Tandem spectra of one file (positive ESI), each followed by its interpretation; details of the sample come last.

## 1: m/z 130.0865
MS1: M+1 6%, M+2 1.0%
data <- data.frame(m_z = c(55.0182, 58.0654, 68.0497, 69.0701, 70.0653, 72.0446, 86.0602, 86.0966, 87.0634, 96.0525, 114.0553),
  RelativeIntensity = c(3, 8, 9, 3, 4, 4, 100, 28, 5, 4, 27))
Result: Ion formula C6H12NO2+; adduct and structure open. Possibly formed in the source. (p = 1.00). Retention time: 13.6 min. Collision energy 53.
Peak formulas, by exact mass: 58.0654 C3H8N+ (loss of C3H4O2); 68.0497 C4H6N+ (loss of C2H6O2); 70.0653 C4H8N+ (loss of C2H4O2); 86.0602 C4H8NO+ (loss of C2H4O); 86.0966 C5H12N+ (loss of CO2); 114.0553 C5H8NO2+ (loss of CH4)

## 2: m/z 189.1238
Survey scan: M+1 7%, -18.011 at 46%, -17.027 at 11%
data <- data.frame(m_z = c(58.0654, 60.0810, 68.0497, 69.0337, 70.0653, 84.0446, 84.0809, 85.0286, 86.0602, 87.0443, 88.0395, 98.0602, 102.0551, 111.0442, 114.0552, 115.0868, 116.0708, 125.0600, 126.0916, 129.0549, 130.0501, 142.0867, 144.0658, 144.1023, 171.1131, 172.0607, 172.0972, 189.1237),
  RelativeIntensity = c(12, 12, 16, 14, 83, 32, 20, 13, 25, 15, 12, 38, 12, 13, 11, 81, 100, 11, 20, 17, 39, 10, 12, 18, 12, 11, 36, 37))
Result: Likely formula C8H16N2O3 ([M+H]+, ion C8H17N2O3+). (p = 0.84). Retention time: 13.6 min. Collision energy 53.
Chance of each structure for C8H16N2O3 [M+H]+: 5-amino-2-(propanoylamino)pentanoic acid, CCC(=O)NC(CCCN)C(=O)O (in silico) 0.19; something else 0.81
Peak formulas, by exact mass: 58.0654 C3H8N+; 60.0810 C3H10N+; 68.0497 C4H6N+; 69.0337 C4H5O+; 70.0653 C4H8N+; 84.0446 C4H6NO+; 84.0809 C5H10N+; 85.0286 C4H5O2+; 86.0602 C4H8NO+; 87.0443 C4H7O2+; 88.0395 C3H6NO2+; 98.0602 C5H8NO+ (loss of C3H9NO2); 102.0551 C4H8NO2+ (loss of C4H9NO); 111.0442 C6H7O2+ (loss of C2H10N2O); 114.0552 C5H8NO2+ (loss of C3H9NO); 115.0868 C5H11N2O+ (loss of C3H6O2); 116.0708 C5H10NO2+ (loss of C3H7NO); 125.0600 C7H9O2+ (loss of CH8N2O); 126.0916 C7H12NO+ (loss of CH5NO2); 129.0549 C6H9O3+ (loss of C2H8N2); 130.0501 C5H8NO3+ (loss of C3H9N); 142.0867 C7H12NO2+ (loss of CH5NO); 144.0658 C6H10NO3+ (loss of C2H7N); 144.1023 C7H14NO2+ (loss of CH3NO); 171.1131 C8H15N2O2+ (loss of H2O); 172.0972 C8H14NO3+ (loss of NH3); 189.1237 precursor

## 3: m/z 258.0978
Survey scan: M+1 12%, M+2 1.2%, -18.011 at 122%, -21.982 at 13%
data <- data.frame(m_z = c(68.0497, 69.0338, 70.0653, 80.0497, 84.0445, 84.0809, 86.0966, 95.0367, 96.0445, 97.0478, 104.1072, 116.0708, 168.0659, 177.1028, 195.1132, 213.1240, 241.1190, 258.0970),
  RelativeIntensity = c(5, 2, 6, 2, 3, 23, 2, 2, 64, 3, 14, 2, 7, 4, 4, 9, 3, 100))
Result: Ion formula C11H16NO6+; adduct and structure open. Another ion of the same compound would help confirm this. (p = 0.95). Retention time: 13.6 min. Collision energy 53.
Peak formulas, by exact mass: 68.0497 C4H6N+; 70.0653 C4H8N+; 84.0445 C4H6NO+; 84.0809 C5H10N+; 96.0445 C5H6NO+; 168.0659 C8H10NO3+ (loss of C3H6O3); 258.0970 precursor

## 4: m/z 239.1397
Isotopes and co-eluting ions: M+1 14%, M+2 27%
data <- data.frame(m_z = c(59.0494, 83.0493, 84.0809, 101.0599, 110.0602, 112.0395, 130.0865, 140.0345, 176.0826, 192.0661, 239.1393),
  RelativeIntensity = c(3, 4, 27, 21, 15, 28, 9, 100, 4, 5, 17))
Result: Ion formula C12H19N2O3+; adduct and structure open. (p = 0.90). Retention time: 13.6 min. Collision energy 53.
Peak formulas, by exact mass: 83.0493 C5H7O+; 84.0809 C5H10N+; 101.0599 C5H9O2+; 110.0602 C6H8NO+; 112.0395 C5H6NO2+; 130.0865 C6H12NO2+; 140.0345 C6H6NO3+ (loss of C6H13N); 239.1393 precursor

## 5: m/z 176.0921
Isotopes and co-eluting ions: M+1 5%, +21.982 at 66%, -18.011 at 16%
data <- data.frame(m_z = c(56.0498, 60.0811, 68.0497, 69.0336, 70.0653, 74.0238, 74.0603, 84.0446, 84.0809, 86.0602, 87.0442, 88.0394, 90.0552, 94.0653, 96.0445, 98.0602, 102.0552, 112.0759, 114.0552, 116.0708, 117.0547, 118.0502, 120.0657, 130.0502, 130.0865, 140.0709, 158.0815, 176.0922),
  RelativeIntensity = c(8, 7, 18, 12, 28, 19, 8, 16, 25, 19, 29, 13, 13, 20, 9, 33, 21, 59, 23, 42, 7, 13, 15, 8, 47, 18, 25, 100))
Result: Likely formula C7H13NO4 ([M+H]+, ion C7H14NO4+). (p = 0.93). Retention time: 13.7 min. Collision energy 53.
Chance of each structure for C7H13NO4 [M+H]+: Spermidic acid, O=C(O)CCCNCCC(=O)O 0.48; something else 0.52
Peak formulas, by exact mass: 56.0498 C3H6N+; 60.0811 C3H10N+; 68.0497 C4H6N+; 69.0336 C4H5O+; 70.0653 C4H8N+; 74.0238 C2H4NO2+; 74.0603 C3H8NO+; 84.0446 C4H6NO+ (loss of C3H8O3); 84.0809 C5H10N+ (loss of C2H4O4); 86.0602 C4H8NO+ (loss of C3H6O3); 87.0442 C4H7O2+ (loss of C3H7NO2); 88.0394 C3H6NO2+ (loss of C4H8O2); 90.0552 C3H8NO2+ (loss of C4H6O2); 94.0653 C6H8N+ (loss of CH6O4); 96.0445 C5H6NO+ (loss of C2H8O3); 98.0602 C5H8NO+ (loss of C2H6O3); 102.0552 C4H8NO2+ (loss of C3H6O2); 112.0759 C6H10NO+ (loss of CH2O2 + H2O); 114.0552 C5H8NO2+ (loss of C2H6O2); 116.0708 C5H10NO2+ (loss of C2H4O2); 117.0547 C5H9O3+ (loss of C2H5NO); 118.0502 C4H8NO3+ (loss of C3H6O); 120.0657 C4H10NO3+ (loss of C3H4O); 130.0502 C5H8NO3+ (loss of C2H6O); 130.0865 C6H12NO2+ (loss of CH2O2); 140.0709 C7H10NO2+ (loss of 2 H2O); 158.0815 C7H12NO3+ (loss of H2O); 176.0922 precursor

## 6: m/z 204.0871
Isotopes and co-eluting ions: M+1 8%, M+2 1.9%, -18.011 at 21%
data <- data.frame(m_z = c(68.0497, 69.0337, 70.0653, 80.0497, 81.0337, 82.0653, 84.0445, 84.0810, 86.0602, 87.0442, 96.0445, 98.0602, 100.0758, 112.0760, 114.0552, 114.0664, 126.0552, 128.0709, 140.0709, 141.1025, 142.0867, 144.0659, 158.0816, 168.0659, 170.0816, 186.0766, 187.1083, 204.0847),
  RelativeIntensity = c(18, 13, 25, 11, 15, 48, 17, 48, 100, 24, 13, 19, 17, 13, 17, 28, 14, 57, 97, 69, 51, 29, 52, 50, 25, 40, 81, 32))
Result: Likely formula C8H13NO5 ([M+H]+, ion C8H14NO5+). (p = 0.90). Retention time: 13.7 min. Collision energy 53.
Peak formulas, by exact mass: 68.0497 C4H6N+; 69.0337 C4H5O+; 70.0653 C4H8N+; 80.0497 C5H6N+; 81.0337 C5H5O+; 82.0653 C5H8N+; 84.0445 C4H6NO+; 84.0810 C5H10N+; 86.0602 C4H8NO+; 87.0442 C4H7O2+; 96.0445 C5H6NO+; 98.0602 C5H8NO+; 100.0758 C5H10NO+; 112.0760 C6H10NO+ (loss of C2H4O4); 114.0552 C5H8NO2+ (loss of C3H6O3); 126.0552 C6H8NO2+ (loss of C2H6O3); 128.0709 C6H10NO2+ (loss of C2H4O3); 140.0709 C7H10NO2+ (loss of CH2O2 + H2O); 142.0867 C7H12NO2+ (loss of CH2O3); 144.0659 C6H10NO3+ (loss of C2H4O2); 158.0816 C7H12NO3+ (loss of CH2O2); 168.0659 C8H10NO3+ (loss of 2 H2O); 186.0766 C8H12NO4+ (loss of H2O); 204.0847 precursor

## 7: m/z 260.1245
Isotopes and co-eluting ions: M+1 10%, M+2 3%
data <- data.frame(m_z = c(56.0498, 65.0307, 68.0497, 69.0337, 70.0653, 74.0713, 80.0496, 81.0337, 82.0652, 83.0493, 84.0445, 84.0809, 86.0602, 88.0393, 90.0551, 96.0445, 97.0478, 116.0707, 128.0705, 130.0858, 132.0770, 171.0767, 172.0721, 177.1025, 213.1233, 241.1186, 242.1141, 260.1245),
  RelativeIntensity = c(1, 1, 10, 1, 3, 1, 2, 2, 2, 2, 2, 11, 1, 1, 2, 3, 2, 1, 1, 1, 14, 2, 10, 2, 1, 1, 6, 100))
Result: Ion formula C10H18N3O5+; adduct and structure open. (p = 0.99). Retention time: 13.7 min. Collision energy 53.
Peak formulas, by exact mass: 56.0498 C3H6N+; 68.0497 C4H6N+; 69.0337 C4H5O+; 70.0653 C4H8N+; 80.0496 C5H6N+; 81.0337 C5H5O+; 82.0652 C5H8N+; 83.0493 C5H7O+; 84.0445 C4H6NO+; 84.0809 C5H10N+; 86.0602 C4H8NO+; 88.0393 C3H6NO2+; 90.0551 C3H8NO2+; 96.0445 C5H6NO+; 116.0707 C5H10NO2+; 128.0705 C6H10NO2+; 130.0858 C6H12NO2+; 132.0770 C4H10N3O2+; 171.0767 C7H11N2O3+ (loss of C3H7NO2); 172.0721 C6H10N3O3+ (loss of C4H8O2); 242.1141 C10H16N3O4+ (loss of H2O); 260.1245 precursor

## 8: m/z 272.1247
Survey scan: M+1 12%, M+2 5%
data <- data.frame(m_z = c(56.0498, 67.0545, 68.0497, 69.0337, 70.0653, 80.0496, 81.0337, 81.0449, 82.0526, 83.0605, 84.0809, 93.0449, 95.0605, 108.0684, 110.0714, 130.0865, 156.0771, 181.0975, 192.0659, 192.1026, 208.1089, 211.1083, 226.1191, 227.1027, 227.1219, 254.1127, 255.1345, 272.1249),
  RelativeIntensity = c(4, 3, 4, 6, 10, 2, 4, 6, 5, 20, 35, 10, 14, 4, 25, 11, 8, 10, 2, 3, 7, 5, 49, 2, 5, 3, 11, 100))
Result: Likely formula C11H17N3O5 ([M+H]+, ion C11H18N3O5+). (p = 0.92). Retention time: 13.7 min. Collision energy 53.
Peak formulas, by exact mass: 56.0498 C3H6N+; 67.0545 C5H7+; 68.0497 C4H6N+; 69.0337 C4H5O+; 70.0653 C4H8N+; 80.0496 C5H6N+; 81.0337 C5H5O+; 81.0449 C4H5N2+; 83.0605 C4H7N2+; 84.0809 C5H10N+; 93.0449 C5H5N2+; 95.0605 C5H7N2+; 110.0714 C5H8N3+; 130.0865 C6H12NO2+; 156.0771 C6H10N3O2+; 181.0975 C9H13N2O2+ (loss of C2H5NO3); 192.0659 C10H10NO3+ (loss of CH8N2O2); 208.1089 C10H14N3O2+ (loss of CH2O2 + H2O); 211.1083 C10H15N2O3+ (loss of CH3NO2); 226.1191 C10H16N3O3+ (loss of CH2O2); 227.1027 C10H15N2O4+ (loss of CH3NO); 272.1249 precursor

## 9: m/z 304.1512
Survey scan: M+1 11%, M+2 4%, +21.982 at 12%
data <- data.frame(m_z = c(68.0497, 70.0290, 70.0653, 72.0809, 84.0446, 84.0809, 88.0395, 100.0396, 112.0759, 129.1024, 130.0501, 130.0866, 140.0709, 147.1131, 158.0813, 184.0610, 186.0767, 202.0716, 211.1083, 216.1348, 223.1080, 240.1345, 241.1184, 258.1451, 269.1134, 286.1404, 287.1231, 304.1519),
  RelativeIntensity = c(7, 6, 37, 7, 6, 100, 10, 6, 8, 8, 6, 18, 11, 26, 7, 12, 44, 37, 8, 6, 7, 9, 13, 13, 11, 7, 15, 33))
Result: Likely formula C12H21N3O6 ([M+H]+, ion C12H22N3O6+). Likely class: Carboxylic acids and derivatives. (p = 0.85). Retention time: 13.7 min. Collision energy 53.
Peak formulas, by exact mass: 68.0497 C4H6N+; 70.0290 C3H4NO+; 70.0653 C4H8N+; 72.0809 C4H10N+; 84.0446 C4H6NO+; 84.0809 C5H10N+; 88.0395 C3H6NO2+; 100.0396 C4H6NO2+; 112.0759 C6H10NO+; 129.1024 C6H13N2O+; 130.0501 C5H8NO3+; 130.0866 C6H12NO2+; 140.0709 C7H10NO2+; 147.1131 C6H15N2O2+; 158.0813 C7H12NO3+; 184.0610 C8H10NO4+; 186.0767 C8H12NO4+; 202.0716 C8H12NO5+; 211.1083 C10H15N2O3+ (loss of C2H7NO3); 216.1348 C9H18N3O3+ (loss of C3H4O3); 223.1080 C11H15N2O3+ (loss of CH7NO3); 240.1345 C11H18N3O3+ (loss of CH2O2 + H2O); 241.1184 C11H17N2O4+ (loss of CH5NO2); 258.1451 C11H20N3O4+ (loss of CH2O2); 269.1134 C12H17N2O5+ (loss of H2O + NH3); 286.1404 C12H20N3O5+ (loss of H2O); 304.1519 precursor

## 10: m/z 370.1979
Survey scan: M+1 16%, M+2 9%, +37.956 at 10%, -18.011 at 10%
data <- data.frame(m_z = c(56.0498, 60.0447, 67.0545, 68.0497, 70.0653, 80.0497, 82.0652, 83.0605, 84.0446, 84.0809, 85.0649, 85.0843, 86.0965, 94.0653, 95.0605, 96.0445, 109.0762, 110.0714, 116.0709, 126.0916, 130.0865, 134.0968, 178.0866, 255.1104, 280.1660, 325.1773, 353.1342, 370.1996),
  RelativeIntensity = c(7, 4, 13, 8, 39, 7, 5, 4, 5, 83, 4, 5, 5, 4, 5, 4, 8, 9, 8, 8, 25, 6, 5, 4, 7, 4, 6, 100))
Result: Best ion formula, uncertain: C17H28N3O6+. (p = 0.75). Retention time: 13.7 min. Collision energy 53.
Peak formulas, by exact mass: 56.0498 C3H6N+; 60.0447 C2H6NO+; 67.0545 C5H7+; 68.0497 C4H6N+; 70.0653 C4H8N+; 80.0497 C5H6N+; 82.0652 C5H8N+; 83.0605 C4H7N2+; 84.0446 C4H6NO+; 84.0809 C5H10N+; 85.0649 C5H9O+; 86.0965 C5H12N+; 94.0653 C6H8N+; 95.0605 C5H7N2+; 96.0445 C5H6NO+; 109.0762 C6H9N2+; 110.0714 C5H8N3+; 116.0709 C5H10NO2+; 126.0916 C7H12NO+; 130.0865 C6H12NO2+; 134.0968 C9H12N+; 178.0866 C10H12NO2+; 280.1660 C14H22N3O3+ (loss of C3H6O3); 325.1773 C16H25N2O5+ (loss of CH3NO); 370.1996 precursor

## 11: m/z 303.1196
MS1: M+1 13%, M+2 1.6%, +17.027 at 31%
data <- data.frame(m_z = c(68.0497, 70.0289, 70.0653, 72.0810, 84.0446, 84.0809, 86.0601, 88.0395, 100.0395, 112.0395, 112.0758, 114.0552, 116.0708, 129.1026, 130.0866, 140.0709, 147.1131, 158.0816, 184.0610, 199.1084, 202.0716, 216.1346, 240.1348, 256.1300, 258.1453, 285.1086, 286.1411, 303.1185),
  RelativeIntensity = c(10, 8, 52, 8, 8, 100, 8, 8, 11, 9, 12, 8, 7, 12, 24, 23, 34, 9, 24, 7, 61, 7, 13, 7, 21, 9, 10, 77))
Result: Ion formula C12H19N2O7+; adduct and structure open. Likely class: Carboxylic acids and derivatives. (p = 0.99). Retention time: 13.7 min. Collision energy 53.
Peak formulas, by exact mass: 68.0497 C4H6N+; 70.0289 C3H4NO+; 70.0653 C4H8N+; 72.0810 C4H10N+; 84.0446 C4H6NO+; 84.0809 C5H10N+; 86.0601 C4H8NO+; 88.0395 C3H6NO2+; 100.0395 C4H6NO2+; 112.0395 C5H6NO2+; 112.0758 C6H10NO+; 114.0552 C5H8NO2+; 116.0708 C5H10NO2+; 129.1026 C6H13N2O+; 130.0866 C6H12NO2+; 140.0709 C7H10NO2+; 147.1131 C6H15N2O2+; 158.0816 C7H12NO3+; 184.0610 C8H10NO4+; 199.1084 C9H15N2O3+; 202.0716 C8H12NO5+; 285.1086 C12H17N2O6+ (loss of H2O); 303.1185 precursor

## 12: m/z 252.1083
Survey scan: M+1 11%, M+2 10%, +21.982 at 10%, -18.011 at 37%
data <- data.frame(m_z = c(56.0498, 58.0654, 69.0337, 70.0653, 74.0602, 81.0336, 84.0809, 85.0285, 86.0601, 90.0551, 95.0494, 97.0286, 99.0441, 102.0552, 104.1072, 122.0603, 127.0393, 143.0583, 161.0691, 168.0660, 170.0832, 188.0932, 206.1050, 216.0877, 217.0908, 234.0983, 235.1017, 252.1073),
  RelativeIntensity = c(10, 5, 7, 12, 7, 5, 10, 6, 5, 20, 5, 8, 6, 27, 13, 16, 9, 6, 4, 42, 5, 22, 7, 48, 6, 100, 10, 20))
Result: Likely formula C9H17NO7 ([M+H]+, ion C9H18NO7+). Likely class: Carboxylic acids and derivatives. (p = 0.96). Retention time: 13.7 min. Collision energy 53.
Chance of each structure for C9H17NO7 [M+H]+: N-(1-Deoxy-1-fructosyl)alanine, CC(NCC1(O)OC(CO)C(O)C1O)C(=O)O 0.17; N-(1-deoxy-fructopyranos-1-yl)-alanine betaine, CC(NCC1(O)OCC(O)C(O)C1O)C(=O)O 0.11; CC(NCC(=O)C(O)C(O)C(O)CO)C(=O)O 0.06; CC(NC(C=O)C(O)C(O)C(O)CO)C(=O)O 0.04; CC(NC1(CO)OCC(O)C(O)C1O)C(=O)O 0.04; something else 0.58
Peak formulas, by exact mass: 56.0498 C3H6N+; 58.0654 C3H8N+; 69.0337 C4H5O+; 70.0653 C4H8N+; 74.0602 C3H8NO+; 81.0336 C5H5O+; 84.0809 C5H10N+; 85.0285 C4H5O2+; 86.0601 C4H8NO+; 90.0551 C3H8NO2+; 95.0494 C6H7O+; 97.0286 C5H5O2+; 99.0441 C5H7O2+; 102.0552 C4H8NO2+; 104.1072 C5H14NO+; 122.0603 C7H8NO+; 127.0393 C6H7O3+; 168.0660 C8H10NO3+ (loss of CH8O4); 216.0877 C9H14NO5+ (loss of 2 H2O); 234.0983 C9H16NO6+ (loss of H2O); 252.1073 precursor

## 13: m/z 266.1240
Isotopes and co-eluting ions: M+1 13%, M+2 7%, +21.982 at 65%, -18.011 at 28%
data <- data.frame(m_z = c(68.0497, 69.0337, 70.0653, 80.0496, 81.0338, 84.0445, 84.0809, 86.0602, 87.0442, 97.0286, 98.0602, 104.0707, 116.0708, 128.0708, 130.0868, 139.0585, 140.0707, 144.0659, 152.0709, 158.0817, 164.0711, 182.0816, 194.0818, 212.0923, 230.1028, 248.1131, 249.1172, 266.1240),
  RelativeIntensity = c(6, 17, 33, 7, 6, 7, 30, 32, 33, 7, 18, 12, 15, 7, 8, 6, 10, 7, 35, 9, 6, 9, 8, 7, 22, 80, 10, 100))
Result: Likely formula C10H19NO7 ([M+H]+, ion C10H20NO7+). Likely class: Carboxylic acids and derivatives. (p = 0.93). Retention time: 13.7 min. Collision energy 53.
Chance of each structure for C10H19NO7 [M+H]+: 1-[(3-carboxypropyl)amino]-1-deoxy-fructofuranose, O=C(O)CCCNCC1(O)OC(CO)C(O)C1O 0.15; O=C(O)CCCNCC1(O)OCC(O)C(O)C1O 0.09; O=C(O)CCCNC1C(O)OC(CO)C(O)C1O 0.06; O=C(O)CCCNCC(=O)C(O)C(O)C(O)CO 0.04; O=C(O)CCCNCC1OC(O)(CO)C(O)C1O 0.03; something else 0.63
Peak formulas, by exact mass: 68.0497 C4H6N+; 69.0337 C4H5O+; 70.0653 C4H8N+; 80.0496 C5H6N+; 81.0338 C5H5O+; 84.0445 C4H6NO+; 84.0809 C5H10N+; 86.0602 C4H8NO+; 87.0442 C4H7O2+; 97.0286 C5H5O2+; 98.0602 C5H8NO+; 104.0707 C4H10NO2+; 116.0708 C5H10NO2+; 128.0708 C6H10NO2+; 130.0868 C6H12NO2+; 140.0707 C7H10NO2+; 144.0659 C6H10NO3+; 152.0709 C8H10NO2+; 158.0817 C7H12NO3+; 164.0711 C9H10NO2+; 182.0816 C9H12NO3+ (loss of CH8O4); 194.0818 C10H12NO3+ (loss of H8O4); 212.0923 C10H14NO4+ (loss of 3 H2O); 230.1028 C10H16NO5+ (loss of 2 H2O); 248.1131 C10H18NO6+ (loss of H2O); 266.1240 precursor

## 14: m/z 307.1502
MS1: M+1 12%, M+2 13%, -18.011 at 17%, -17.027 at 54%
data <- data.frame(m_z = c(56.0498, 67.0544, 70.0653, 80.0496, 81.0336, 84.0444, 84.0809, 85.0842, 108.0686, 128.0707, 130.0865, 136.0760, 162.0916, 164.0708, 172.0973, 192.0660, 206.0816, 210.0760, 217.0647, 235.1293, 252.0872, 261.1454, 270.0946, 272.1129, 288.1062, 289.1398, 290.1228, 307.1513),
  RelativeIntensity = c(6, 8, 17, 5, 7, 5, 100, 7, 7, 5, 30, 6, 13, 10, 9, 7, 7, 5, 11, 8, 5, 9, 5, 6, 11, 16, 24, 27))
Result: Likely formula C12H22N2O7 ([M+H]+, ion C12H23N2O7+). (p = 0.80). Retention time: 13.7 min. Collision energy 53.
Peak formulas, by exact mass: 56.0498 C3H6N+; 67.0544 C5H7+; 70.0653 C4H8N+; 80.0496 C5H6N+; 81.0336 C5H5O+; 84.0444 C4H6NO+; 84.0809 C5H10N+; 128.0707 C6H10NO2+; 130.0865 C6H12NO2+; 136.0760 C8H10NO+; 162.0916 C10H12NO+; 164.0708 C9H10NO2+; 172.0973 C8H14NO3+; 192.0660 C10H10NO3+; 206.0816 C11H12NO3+; 210.0760 C10H12NO4+ (loss of C2H11NO3); 235.1293 C9H19N2O5+ (loss of C3H4O2); 261.1454 C11H21N2O5+ (loss of CH2O2); 272.1129 C12H18NO6+ (loss of H2O + NH3); 289.1398 C12H21N2O6+ (loss of H2O); 307.1513 precursor

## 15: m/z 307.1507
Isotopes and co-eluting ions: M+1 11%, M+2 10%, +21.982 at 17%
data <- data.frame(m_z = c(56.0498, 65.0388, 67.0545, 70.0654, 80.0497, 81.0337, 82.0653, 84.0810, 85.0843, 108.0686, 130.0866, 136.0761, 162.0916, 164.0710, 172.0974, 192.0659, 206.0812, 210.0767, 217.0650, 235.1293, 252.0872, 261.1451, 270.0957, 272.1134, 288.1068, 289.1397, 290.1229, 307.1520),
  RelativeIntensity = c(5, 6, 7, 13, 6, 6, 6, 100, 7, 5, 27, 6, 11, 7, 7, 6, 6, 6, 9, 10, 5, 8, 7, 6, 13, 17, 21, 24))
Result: Likely formula C12H22N2O7 ([M+H]+, ion C12H23N2O7+). (p = 0.80). Retention time: 13.7 min. Collision energy 53.
Peak formulas, by exact mass: 56.0498 C3H6N+; 65.0388 C5H5+; 67.0545 C5H7+; 70.0654 C4H8N+; 80.0497 C5H6N+; 81.0337 C5H5O+; 82.0653 C5H8N+; 84.0810 C5H10N+; 130.0866 C6H12NO2+; 136.0761 C8H10NO+; 162.0916 C10H12NO+; 164.0710 C9H10NO2+; 172.0974 C8H14NO3+; 192.0659 C10H10NO3+; 206.0812 C11H12NO3+; 210.0767 C10H12NO4+ (loss of C2H11NO3); 235.1293 C9H19N2O5+ (loss of C3H4O2); 261.1451 C11H21N2O5+ (loss of CH2O2); 272.1134 C12H18NO6+ (loss of H2O + NH3); 289.1397 C12H21N2O6+ (loss of H2O); 307.1520 precursor

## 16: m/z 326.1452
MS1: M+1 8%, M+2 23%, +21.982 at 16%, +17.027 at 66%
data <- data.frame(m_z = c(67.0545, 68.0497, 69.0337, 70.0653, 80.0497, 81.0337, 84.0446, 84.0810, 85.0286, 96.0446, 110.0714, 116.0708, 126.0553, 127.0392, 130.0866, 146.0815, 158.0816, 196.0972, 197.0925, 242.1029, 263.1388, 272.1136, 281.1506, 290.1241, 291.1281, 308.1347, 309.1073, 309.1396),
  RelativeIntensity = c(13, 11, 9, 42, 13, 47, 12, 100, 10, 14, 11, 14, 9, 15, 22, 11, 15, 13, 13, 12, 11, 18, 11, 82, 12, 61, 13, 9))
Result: Ion formula C12H24NO9+; adduct and structure open. (p = 0.99). Retention time: 13.8 min. Collision energy 53.
Peak formulas, by exact mass: 67.0545 C5H7+; 68.0497 C4H6N+; 69.0337 C4H5O+; 70.0653 C4H8N+; 80.0497 C5H6N+; 81.0337 C5H5O+; 84.0446 C4H6NO+; 84.0810 C5H10N+; 85.0286 C4H5O2+; 96.0446 C5H6NO+; 116.0708 C5H10NO2+; 126.0553 C6H8NO2+; 127.0392 C6H7O3+; 130.0866 C6H12NO2+; 146.0815 C6H12NO3+; 158.0816 C7H12NO3+; 196.0972 C10H14NO3+; 242.1029 C11H16NO5+ (loss of CH8O4); 272.1136 C12H18NO6+ (loss of 3 H2O); 290.1241 C12H20NO7+ (loss of 2 H2O); 308.1347 C12H22NO8+ (loss of H2O)

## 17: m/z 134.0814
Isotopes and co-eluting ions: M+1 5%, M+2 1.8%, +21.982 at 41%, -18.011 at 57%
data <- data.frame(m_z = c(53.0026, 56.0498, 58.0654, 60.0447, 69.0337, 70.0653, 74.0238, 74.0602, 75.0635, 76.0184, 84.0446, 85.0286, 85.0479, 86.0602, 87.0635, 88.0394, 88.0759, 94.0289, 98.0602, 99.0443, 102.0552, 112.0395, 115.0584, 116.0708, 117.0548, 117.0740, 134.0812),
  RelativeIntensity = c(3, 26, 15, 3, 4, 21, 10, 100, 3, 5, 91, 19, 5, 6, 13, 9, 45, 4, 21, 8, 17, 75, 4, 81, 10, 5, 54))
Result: Likely formula C5H11NO3 ([M+H]+, ion C5H12NO3+). (p = 0.84). Retention time: 13.8 min. Collision energy 53.
Chance of each structure for C5H11NO3 [M+H]+: CCC(O)C(N)C(=O)O 0.07; methyl (2S,3S)-2-amino-3-hydroxybutanoate, COC(=O)C(N)C(C)O 0.05; 3-amino-2,4-dihydroxypentanal, CC(O)C(N)C(O)C=O 0.05; something else 0.83
Peak formulas, by exact mass: 56.0498 C3H6N+ (loss of C2H6O3); 58.0654 C3H8N+ (loss of C2H4O3); 70.0653 C4H8N+ (loss of CH2O2 + H2O); 74.0238 C2H4NO2+ (loss of C3H8O); 74.0602 C3H8NO+ (loss of C2H4O2); 84.0446 C4H6NO+ (loss of CH6O2); 85.0286 C4H5O2+ (loss of CH7NO); 86.0602 C4H8NO+ (loss of CH4O2); 88.0394 C3H6NO2+ (loss of C2H6O); 88.0759 C4H10NO+ (loss of CH2O2); 98.0602 C5H8NO+ (loss of 2 H2O); 99.0443 C5H7O2+ (loss of H2O + NH3); 102.0552 C4H8NO2+ (loss of CH4O); 116.0708 C5H10NO2+ (loss of H2O); 117.0548 C5H9O3+ (loss of NH3); 134.0812 precursor

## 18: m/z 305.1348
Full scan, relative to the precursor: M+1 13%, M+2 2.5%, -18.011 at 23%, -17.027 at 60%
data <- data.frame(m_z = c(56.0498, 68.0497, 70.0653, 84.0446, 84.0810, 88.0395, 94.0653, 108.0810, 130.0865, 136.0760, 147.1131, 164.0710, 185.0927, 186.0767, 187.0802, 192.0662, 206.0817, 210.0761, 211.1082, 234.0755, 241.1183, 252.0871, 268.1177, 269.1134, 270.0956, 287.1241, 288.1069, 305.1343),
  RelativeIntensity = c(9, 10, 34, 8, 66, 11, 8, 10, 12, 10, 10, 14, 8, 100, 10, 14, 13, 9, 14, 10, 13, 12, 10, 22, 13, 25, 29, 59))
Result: Likely formula C12H20N2O7 ([M+H]+, ion C12H21N2O7+). Likely class: Carboxylic acids and derivatives. (p = 0.80). Retention time: 13.8 min. Collision energy 53.
Peak formulas, by exact mass: 56.0498 C3H6N+; 68.0497 C4H6N+; 70.0653 C4H8N+; 84.0446 C4H6NO+; 84.0810 C5H10N+; 88.0395 C3H6NO2+; 94.0653 C6H8N+; 108.0810 C7H10N+; 130.0865 C6H12NO2+; 136.0760 C8H10NO+; 147.1131 C6H15N2O2+; 164.0710 C9H10NO2+; 185.0927 C8H13N2O3+; 186.0767 C8H12NO4+; 192.0662 C10H10NO3+; 206.0817 C11H12NO3+ (loss of CH9NO4); 210.0761 C10H12NO4+ (loss of C2H9NO3); 211.1082 C10H15N2O3+ (loss of C2H6O4); 234.0755 C12H12NO4+ (loss of H9NO3); 241.1183 C11H17N2O4+ (loss of CH2O2 + H2O); 252.0871 C12H14NO5+ (loss of 2 H2O + NH3); 269.1134 C12H17N2O5+ (loss of 2 H2O); 287.1241 C12H19N2O6+ (loss of H2O); 305.1343 precursor

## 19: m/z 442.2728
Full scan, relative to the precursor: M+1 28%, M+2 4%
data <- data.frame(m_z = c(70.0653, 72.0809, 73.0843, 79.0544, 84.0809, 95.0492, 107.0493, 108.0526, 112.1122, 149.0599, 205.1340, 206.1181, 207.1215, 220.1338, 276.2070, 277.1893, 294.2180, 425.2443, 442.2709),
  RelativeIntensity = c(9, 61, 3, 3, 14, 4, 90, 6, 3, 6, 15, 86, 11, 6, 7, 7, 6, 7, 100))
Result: Likely formula C25H35N3O4 ([M+H]+, ion C25H36N3O4+). Likely class: Phenols. (p = 0.97). Retention time: 13.8 min. Collision energy 53.
Chance of each structure for C25H35N3O4 [M+H]+: NCCCCN(CCCNC(=O)CCc1ccc(O)cc1)C(=O)CCc1ccc(O)cc1 (in silico) 0.17; O=C(CCc1ccc(O)cc1)NCCCCNCCCNC(=O)CCc1ccc(O)cc1 (in silico) 0.03; something else 0.80
Peak formulas, by exact mass: 70.0653 C4H8N+; 72.0809 C4H10N+; 84.0809 C5H10N+; 95.0492 C6H7O+; 107.0493 C7H7O+; 149.0599 C9H9O2+; 205.1340 C12H17N2O+; 206.1181 C12H16NO2+; 220.1338 C13H18NO2+; 276.2070 C16H26N3O+; 294.2180 C16H28N3O2+; 425.2443 C25H33N2O4+ (loss of NH3); 442.2709 precursor

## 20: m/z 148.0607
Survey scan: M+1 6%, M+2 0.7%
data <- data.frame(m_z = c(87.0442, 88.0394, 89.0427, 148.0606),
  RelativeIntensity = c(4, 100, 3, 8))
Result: Likely formula C5H9NO4 ([M+H]+, ion C5H10NO4+). (p = 0.98). Retention time: 13.8 min. Collision energy 53.
Chance of each structure for C5H9NO4 [M+H]+: 3-Aminopentanedioic acid, NC(CC(=O)O)CC(=O)O 0.10; N-methyl-d-aspartic acid, CNC(CC(=O)O)C(=O)O 0.06; something else 0.84
Peak formulas, by exact mass: 87.0442 C4H7O2+ (loss of CH3NO2); 88.0394 C3H6NO2+ (loss of C2H4O2); 148.0606 precursor

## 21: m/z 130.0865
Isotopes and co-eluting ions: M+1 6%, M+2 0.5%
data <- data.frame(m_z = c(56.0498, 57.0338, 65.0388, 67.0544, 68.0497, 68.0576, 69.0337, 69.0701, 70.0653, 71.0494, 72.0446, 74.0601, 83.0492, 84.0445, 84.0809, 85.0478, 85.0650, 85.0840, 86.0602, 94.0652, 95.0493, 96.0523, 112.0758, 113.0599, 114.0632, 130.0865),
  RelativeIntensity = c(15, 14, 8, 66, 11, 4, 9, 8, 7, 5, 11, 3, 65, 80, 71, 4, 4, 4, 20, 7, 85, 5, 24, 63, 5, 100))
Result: Ion formula C6H12NO2+; adduct and structure open. (p = 1.00). Retention time: 13.8 min. Collision energy 53.
Peak formulas, by exact mass: 56.0498 C3H6N+ (loss of C3H6O2); 57.0338 C3H5O+ (loss of C3H7NO); 65.0388 C5H5+ (loss of CH7NO2); 67.0544 C5H7+ (loss of CH5NO2); 68.0497 C4H6N+ (loss of C2H6O2); 69.0337 C4H5O+ (loss of C2H7NO); 69.0701 C5H9+ (loss of CH3NO2); 70.0653 C4H8N+ (loss of C2H4O2); 71.0494 C4H7O+ (loss of C2H5NO); 72.0446 C3H6NO+ (loss of C3H6O); 83.0492 C5H7O+ (loss of CH5NO); 84.0445 C4H6NO+ (loss of C2H6O); 84.0809 C5H10N+ (loss of CH2O2); 85.0650 C5H9O+ (loss of CH3NO); 86.0602 C4H8NO+ (loss of C2H4O); 94.0652 C6H8N+ (loss of 2 H2O); 95.0493 C6H7O+ (loss of H2O + NH3); 112.0758 C6H10NO+ (loss of H2O); 113.0599 C6H9O2+ (loss of NH3); 130.0865 precursor

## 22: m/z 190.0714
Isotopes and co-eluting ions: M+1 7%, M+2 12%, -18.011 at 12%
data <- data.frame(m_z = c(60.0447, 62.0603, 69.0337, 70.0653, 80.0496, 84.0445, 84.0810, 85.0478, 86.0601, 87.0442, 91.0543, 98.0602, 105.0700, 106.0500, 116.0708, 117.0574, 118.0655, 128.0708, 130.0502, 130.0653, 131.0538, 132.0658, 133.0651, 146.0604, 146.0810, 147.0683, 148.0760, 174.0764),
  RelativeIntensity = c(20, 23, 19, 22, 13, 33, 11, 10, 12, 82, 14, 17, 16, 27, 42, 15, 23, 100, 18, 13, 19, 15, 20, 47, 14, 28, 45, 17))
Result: Ion formula C7H12NO5+; adduct and structure open. (p = 0.98). Retention time: 13.8 min. Collision energy 53.
Peak formulas, by exact mass: 60.0447 C2H6NO+; 62.0603 C2H8NO+; 69.0337 C4H5O+; 70.0653 C4H8N+; 80.0496 C5H6N+; 84.0445 C4H6NO+; 84.0810 C5H10N+; 86.0601 C4H8NO+; 87.0442 C4H7O2+; 98.0602 C5H8NO+ (loss of C2H4O4); 106.0500 C3H8NO3+ (loss of C4H4O2); 116.0708 C5H10NO2+ (loss of C2H2O3); 128.0708 C6H10NO2+ (loss of CH2O3); 130.0502 C5H8NO3+ (loss of C2H4O2); 132.0658 C5H10NO3+ (loss of C2H2O2); 146.0810 C6H12NO3+ (loss of CO2)

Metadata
Organism listed for the study: Mus musculus
Mass spectrometer: Thermo Q Exactive Orbitrap
Preparation in this study: Stool homogenized in 50% acetonitrile, extracted with cold methanol containing labelled internal standards; 10 uL injected on HILIC (ZIC-pHILIC) LC-MS, Q Exactive Orbitrap, full scan with polarity switching, 85-1275 m/z; IDEOM processing.
Sample: chromatography: HILIC; Merck SeQuant ZIC-pHILIC (150 x 2.1mm,5um); material: Feces
Data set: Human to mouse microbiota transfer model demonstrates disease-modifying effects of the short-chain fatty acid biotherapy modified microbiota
